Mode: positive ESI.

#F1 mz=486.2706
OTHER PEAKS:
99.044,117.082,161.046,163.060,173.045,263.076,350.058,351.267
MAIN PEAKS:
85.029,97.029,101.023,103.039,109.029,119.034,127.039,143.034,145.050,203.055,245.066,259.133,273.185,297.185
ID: Ion C24H40NO9+, likely [M+NH4]+ of C24H36O9; structure open. It comes off at 271 s.
Peak formulas, by exact mass: 273.185 = C18H25O2+ | 263.076 = C10H15O8+ | 259.133 = C16H19O3+ | 245.066 = C10H13O7+ | 203.055 = C8H11O6+ | 173.045 = C7H9O5+ | 163.060 = C6H11O5+ | 145.050 = C6H9O4+ | 143.034 = C6H7O4+ | 127.039 = C6H7O3+ | 119.034 = C4H7O4+ | 109.029 = C6H5O2+ | 103.039 = C4H7O3+ | 101.023 = C4H5O3+ | 99.044 = C5H7O2+ | 97.029 = C5H5O2+ | 85.029 = C4H5O2+

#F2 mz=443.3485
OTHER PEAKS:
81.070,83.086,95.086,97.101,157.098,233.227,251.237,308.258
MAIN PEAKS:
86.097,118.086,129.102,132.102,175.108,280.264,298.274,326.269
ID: Ion C24H47N2O5+, likely [M+H]+ of C24H46N2O5; structure open. Likely class: Carboxylic acids and derivatives. It comes off at 325 s.
Chance of each structure for C24H46N2O5 [M+H]+: CCCCCCCCCCCCCCC(O)CC(=O)NCC(=O)NC(C(=O)O)C(C)C (in silico), p=22% | other, p=78%
Peak formulas, by exact mass: 326.269 = C19H36NO3+ | 308.258 = C19H34NO2+ | 298.274 = C18H36NO2+ | 280.264 = C18H34NO+ | 251.237 = C17H31O+ | 233.227 = C17H29+ | 175.108 = C7H15N2O3+ | 157.098 = C7H13N2O2+ | 132.102 = C6H14NO2+ | 129.102 = C6H13N2O+ | 118.086 = C5H12NO2+ | 97.101 = C7H13+ | 95.086 = C7H11+ | 86.097 = C5H12N+ | 83.086 = C6H11+ | 81.070 = C6H9+

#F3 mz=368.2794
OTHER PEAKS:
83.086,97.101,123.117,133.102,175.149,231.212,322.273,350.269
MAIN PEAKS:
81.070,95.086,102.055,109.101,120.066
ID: The ion is C21H38NO4+. Likely class: Carboxylic acids and derivatives. It comes off at 297 s.
Peak formulas, by exact mass: 350.269 = C21H36NO3+ (H2O lost) | 322.273 = C20H36NO2+ (CH2O2 lost) | 231.212 = C17H27+ | 175.149 = C13H19+ | 133.102 = C10H13+ | 123.117 = C9H15+ | 120.066 = C4H10NO3+ | 109.101 = C8H13+ | 102.055 = C4H8NO2+ | 97.101 = C7H13+ | 95.086 = C7H11+ | 83.086 = C6H11+ | 81.070 = C6H9+

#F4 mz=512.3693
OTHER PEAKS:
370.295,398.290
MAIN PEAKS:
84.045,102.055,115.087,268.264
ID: Ion C27H50N3O6+, likely [M+H]+ of C27H49N3O6; structure open. Likely class: Carboxylic acids and derivatives. It comes off at 311 s.
Chance of each structure for C27H49N3O6 [M+H]+: CCCCCCCCCCCCCCC(O)CC(=O)NC(CCC(=O)O)C(=O)N1CCCC1C(N)=O (in silico), p=6% | CCCCCCCCCCCCCCC(O)CC(=O)NC(CCC(=O)O)C(=O)NC1CCCNC1=O (in silico), p=4% | other, p=90%
Peak formulas, by exact mass: 398.290 = C22H40NO5+ | 370.295 = C21H40NO4+ | 268.264 = C17H34NO+ | 115.087 = C5H11N2O+ | 102.055 = C4H8NO2+ | 84.045 = C4H6NO+

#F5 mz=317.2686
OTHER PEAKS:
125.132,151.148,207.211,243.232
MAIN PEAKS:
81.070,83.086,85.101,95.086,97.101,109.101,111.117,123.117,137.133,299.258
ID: The ion is C18H37O4+. Likely class: Glycerolipids. It comes off at 292 s.
Peak formulas, by exact mass: 299.258 = C18H35O3+ (H2O lost) | 243.232 = C15H31O2+ (C3H6O2 lost) | 207.211 = C15H27+ | 151.148 = C11H19+ | 137.133 = C10H17+ | 125.132 = C9H17+ | 123.117 = C9H15+ | 111.117 = C8H15+ | 109.101 = C8H13+ | 97.101 = C7H13+ | 95.086 = C7H11+ | 85.101 = C6H13+ | 83.086 = C6H11+ | 81.070 = C6H9+

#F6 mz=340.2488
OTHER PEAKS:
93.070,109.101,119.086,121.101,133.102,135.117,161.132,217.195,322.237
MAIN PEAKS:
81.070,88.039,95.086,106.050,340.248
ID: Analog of FA 18:2 amide of serine; mass difference -28.0313, -C2H4. That gives C19H33NO4 ([M+H]+). Suggests C2H4 fewer (chain two carbons shorter). It comes off at 272 s.
Peak formulas, by exact mass: 340.248 = C19H34NO4+ (precursor) | 322.237 = C19H32NO3+ (H2O lost) | 217.195 = C16H25+ | 161.132 = C12H17+ | 135.117 = C10H15+ | 133.102 = C10H13+ | 121.101 = C9H13+ | 119.086 = C9H11+ | 109.101 = C8H13+ | 106.050 = C3H8NO3+ | 95.086 = C7H11+ | 93.070 = C7H9+ | 88.039 = C3H6NO2+ | 81.070 = C6H9+

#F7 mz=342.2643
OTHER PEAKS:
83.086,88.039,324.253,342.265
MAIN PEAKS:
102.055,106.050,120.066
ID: The ion is C19H36NO4+. Likely class: Carboxylic acids and derivatives. It comes off at 256 s.
Peak formulas, by exact mass: 342.265 = C19H36NO4+ (precursor) | 324.253 = C19H34NO3+ (H2O lost) | 120.066 = C4H10NO3+ | 106.050 = C3H8NO3+ | 102.055 = C4H8NO2+ | 88.039 = C3H6NO2+ | 83.086 = C6H11+

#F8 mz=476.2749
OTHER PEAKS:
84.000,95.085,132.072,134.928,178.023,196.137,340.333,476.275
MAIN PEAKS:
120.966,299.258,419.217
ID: Ion C21H44NNaO7P+, likely [M+Na]+ of C21H44NO7P; structure open. Likely class: Glycerophospholipids. It comes off at 297 s.
Chance of each structure for C21H44NO7P [M+Na]+: CCC(C)CCCCCCCCCCC(=O)OCC(O)COP(=O)(O)OCCNC, p=29% | CCCCCCCCCCCCCCC(=O)OCC(O)COP(=O)(O)OCCNC (in silico), p=13% | other, p=58%
Peak formulas, by exact mass: 476.275 = C21H44NNaO7P+ (precursor) | 419.217 = C18H37NaO7P+ (C3H7N lost) | 299.258 = C18H35O3+ | 178.023 = C3H10NNaO4P+ | 95.085 = C7H11+

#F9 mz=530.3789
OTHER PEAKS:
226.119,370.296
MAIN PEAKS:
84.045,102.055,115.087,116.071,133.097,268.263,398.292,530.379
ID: Ion C27H52N3O7+, likely [M+H]+ of C27H51N3O7; structure open. Likely class: Polypeptides. It comes off at 299 s.
Chance of each structure for C27H51N3O7 [M+H]+: CCCCCCCCCCCCCCC(O)CC(=O)NC(CCC(=O)O)C(=O)NC(CCCN)C(=O)O (in silico), p=23% | other, p=77%
Peak formulas, by exact mass: 530.379 = C27H52N3O7+ (precursor) | 398.292 = C22H40NO5+ | 370.296 = C21H40NO4+ | 268.263 = C17H34NO+ | 226.119 = C10H16N3O3+ | 133.097 = C5H13N2O2+ | 116.071 = C5H10NO2+ | 115.087 = C5H11N2O+ | 102.055 = C4H8NO2+ | 84.045 = C4H6NO+

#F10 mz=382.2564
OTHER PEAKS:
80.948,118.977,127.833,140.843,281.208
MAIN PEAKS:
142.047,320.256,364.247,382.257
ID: Ion C19H37NNaO5+, likely [M+Na]+ of C19H37NO5; structure open. It comes off at 257 s.
Chance of each structure for C19H37NO5 [M+Na]+: CCCCCCCCCCCCC(O)CC(=O)NC(C(=O)O)C(C)O (in silico), p=14% | other, p=86%
Peak formulas, by exact mass: 382.257 = C19H37NNaO5+ (precursor) | 364.247 = C19H35NNaO4+ (H2O lost) | 320.256 = C18H35NNaO2+ (CH2O3 lost) | 281.208 = C15H30NaO3+ | 142.047 = C4H9NNaO3+

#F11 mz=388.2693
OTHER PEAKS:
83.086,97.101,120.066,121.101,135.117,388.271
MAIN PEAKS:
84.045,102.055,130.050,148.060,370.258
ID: Ion C20H38NO6+, likely [M+H]+ of C20H37NO6; structure open. Likely class: Carboxylic acids and derivatives. It comes off at 300 s.
Peak formulas, by exact mass: 388.271 = C20H38NO6+ (precursor) | 370.258 = C20H36NO5+ (H2O lost) | 148.060 = C5H10NO4+ | 135.117 = C10H15+ | 130.050 = C5H8NO3+ | 121.101 = C9H13+ | 120.066 = C4H10NO3+ | 102.055 = C4H8NO2+ | 97.101 = C7H13+ | 84.045 = C4H6NO+ | 83.086 = C6H11+

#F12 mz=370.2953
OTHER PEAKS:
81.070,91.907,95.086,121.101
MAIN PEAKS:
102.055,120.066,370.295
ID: The ion is C21H40NO4+. Likely class: Carboxylic acids and derivatives. It comes off at 327 s.
Peak formulas, by exact mass: 370.295 = C21H40NO4+ (precursor) | 121.101 = C9H13+ | 120.066 = C4H10NO3+ | 102.055 = C4H8NO2+ | 95.086 = C7H11+ | 81.070 = C6H9+

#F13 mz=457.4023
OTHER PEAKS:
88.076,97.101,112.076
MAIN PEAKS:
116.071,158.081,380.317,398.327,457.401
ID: The ion is C26H53N2O4+. It comes off at 333 s.
Peak formulas, by exact mass: 457.401 = C26H53N2O4+ (precursor) | 398.327 = C23H44NO4+ (C3H9N lost) | 380.317 = C23H42NO3+ (C3H11NO lost) | 158.081 = C7H12NO3+ | 116.071 = C5H10NO2+ | 112.076 = C6H10NO+ | 97.101 = C7H13+ | 88.076 = C4H10NO+

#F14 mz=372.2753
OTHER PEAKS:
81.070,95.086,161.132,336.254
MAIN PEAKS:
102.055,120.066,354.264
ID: Ion C20H38NO5+, likely [M+H]+ of C20H37NO5; structure open. Likely class: Carboxylic acids and derivatives. It comes off at 262 s.
Chance of each structure for C20H37NO5 [M+H]+: CCCCCCCCC(=O)CCCCCCC(=O)NC(C(=O)O)C(C)O (in silico), p=5% | other, p=95%
Peak formulas, by exact mass: 354.264 = C20H36NO4+ (H2O lost) | 336.254 = C20H34NO3+ (2 H2O lost) | 161.132 = C12H17+ | 120.066 = C4H10NO3+ | 102.055 = C4H8NO2+ | 95.086 = C7H11+ | 81.070 = C6H9+

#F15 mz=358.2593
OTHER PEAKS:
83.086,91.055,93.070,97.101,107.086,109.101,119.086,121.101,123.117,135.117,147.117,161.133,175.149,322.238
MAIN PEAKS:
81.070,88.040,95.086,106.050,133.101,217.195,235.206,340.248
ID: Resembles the [M+H]+ spectrum of 3-hydroxytetradecanoyl serine (CCCCCCCCCCCC(O)CC(=O)NC(CO)C(=O)O, m/z 332.2431); the precursor differs by +C2H2. Formula C19H35NO5, [M+H]+. The link is tentative. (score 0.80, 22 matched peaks). It comes off at 272 s.
Peak formulas, by exact mass: 340.248 = C19H34NO4+ (H2O lost) | 322.238 = C19H32NO3+ (2 H2O lost) | 235.206 = C16H27O+ | 217.195 = C16H25+ | 161.133 = C12H17+ | 147.117 = C11H15+ | 135.117 = C10H15+ | 133.101 = C10H13+ | 123.117 = C9H15+ | 121.101 = C9H13+ | 119.086 = C9H11+ | 109.101 = C8H13+ | 107.086 = C8H11+ | 106.050 = C3H8NO3+ | 97.101 = C7H13+ | 95.086 = C7H11+ | 93.070 = C7H9+ | 88.040 = C3H6NO2+ | 83.086 = C6H11+ | 81.070 = C6H9+

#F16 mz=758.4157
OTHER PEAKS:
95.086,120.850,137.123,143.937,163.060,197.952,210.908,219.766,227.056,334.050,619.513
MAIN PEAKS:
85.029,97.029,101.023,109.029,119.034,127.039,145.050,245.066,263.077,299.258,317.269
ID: Ion C34H64NO17+, likely [M+NH4]+ of C34H60O17; structure open. Likely class: Saccharolipids. It comes off at 296 s.
Peak formulas, by exact mass: 317.269 = C18H37O4+ | 299.258 = C18H35O3+ | 263.077 = C10H15O8+ | 245.066 = C10H13O7+ | 227.056 = C10H11O6+ | 197.952 = C2NO10+ | 163.060 = C6H11O5+ | 145.050 = C6H9O4+ | 127.039 = C6H7O3+ | 119.034 = C4H7O4+ | 109.029 = C6H5O2+ | 101.023 = C4H5O3+ | 97.029 = C5H5O2+ | 95.086 = C7H11+ | 85.029 = C4H5O2+

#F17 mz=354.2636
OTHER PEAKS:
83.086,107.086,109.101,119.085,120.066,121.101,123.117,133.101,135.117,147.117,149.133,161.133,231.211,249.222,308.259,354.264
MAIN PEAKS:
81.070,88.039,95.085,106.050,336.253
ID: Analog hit: FA 16:1 amide of serine | [M+H]+ | delta +12.0000 | +C. That gives C20H35NO4 ([M+H]+). Treat the relationship as a lead only. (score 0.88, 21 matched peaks). It comes off at 289 s.
Peak formulas, by exact mass: 354.264 = C20H36NO4+ (precursor) | 336.253 = C20H34NO3+ (H2O lost) | 249.222 = C17H29O+ | 231.211 = C17H27+ | 161.133 = C12H17+ | 149.133 = C11H17+ | 147.117 = C11H15+ | 135.117 = C10H15+ | 133.101 = C10H13+ | 123.117 = C9H15+ | 121.101 = C9H13+ | 119.085 = C9H11+ | 109.101 = C8H13+ | 107.086 = C8H11+ | 106.050 = C3H8NO3+ | 95.085 = C7H11+ | 88.039 = C3H6NO2+ | 83.086 = C6H11+ | 81.070 = C6H9+

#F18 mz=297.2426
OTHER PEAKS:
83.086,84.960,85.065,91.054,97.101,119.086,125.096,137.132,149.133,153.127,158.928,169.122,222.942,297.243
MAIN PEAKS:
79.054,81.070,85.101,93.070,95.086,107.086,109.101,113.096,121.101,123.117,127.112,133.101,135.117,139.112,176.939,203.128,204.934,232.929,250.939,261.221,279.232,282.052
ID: The ion is C18H33O3+. It comes off at 263 s.
Peak formulas, by exact mass: 297.243 = C18H33O3+ (precursor) | 279.232 = C18H31O2+ (H2O lost) | 261.221 = C18H29O+ (2 H2O lost) | 169.122 = C10H17O2+ | 153.127 = C10H17O+ | 149.133 = C11H17+ | 139.112 = C9H15O+ | 137.132 = C10H17+ | 135.117 = C10H15+ | 133.101 = C10H13+ | 127.112 = C8H15O+ | 125.096 = C8H13O+ | 123.117 = C9H15+ | 121.101 = C9H13+ | 119.086 = C9H11+ | 113.096 = C7H13O+ | 109.101 = C8H13+ | 107.086 = C8H11+ | 97.101 = C7H13+ | 95.086 = C7H11+ | 93.070 = C7H9+ | 91.054 = C7H7+ | 85.101 = C6H13+ | 85.065 = C5H9O+ | 83.086 = C6H11+ | 81.070 = C6H9+ | 79.054 = C6H7+

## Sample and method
Species: Bacillus subtilis
Mass spectrometer: Q Exactive
Study: Bacillus-Fungus interaction IV
Repository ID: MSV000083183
